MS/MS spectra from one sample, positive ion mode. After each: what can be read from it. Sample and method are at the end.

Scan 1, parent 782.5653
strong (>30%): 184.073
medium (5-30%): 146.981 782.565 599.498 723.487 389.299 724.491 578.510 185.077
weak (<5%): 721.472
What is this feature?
Ion formula C42H82NNaO8P+; adduct and structure open. Likely class: Glycerophospholipids. Confidence 0.97. Elutes at 12.1 min.
Assigned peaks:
- 146.981 C2H5NaO4P+
- 723.487 C39H73NaO8P+
- 724.491 C38H72NNaO8P+
- 782.565 C42H82NNaO8P+ precursor

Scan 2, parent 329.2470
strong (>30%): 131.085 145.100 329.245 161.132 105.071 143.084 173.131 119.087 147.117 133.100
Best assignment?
Ion formula C22H33O2+; adduct and structure open. Confidence 1.00. Elutes at 10.9 min.
Assigned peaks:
- 105.071 C8H9+
- 119.087 C9H11+
- 131.085 C10H11+
- 133.100 C10H13+
- 145.100 C11H13+
- 147.117 C11H15+
- 161.132 C12H17+
- 173.131 C13H17+
- 329.245 C22H33O2+ precursor

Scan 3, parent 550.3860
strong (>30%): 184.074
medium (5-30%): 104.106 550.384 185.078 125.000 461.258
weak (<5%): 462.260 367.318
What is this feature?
Lipid: LPC 20:1 (C28H56NO7P, [M+H]+). Elutes at 9.7 min.
Assigned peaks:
- 104.106 C5H14NO+
- 125.000 C2H6O4P+
- 184.074 C5H15NO4P+
- 367.318 C23H43O3+
- 550.384 C28H57NO7P+ precursor

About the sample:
Organism: Homo sapiens
Instrument: maXis
Sample: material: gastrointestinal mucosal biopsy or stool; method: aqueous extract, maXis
Dataset: Human dataset
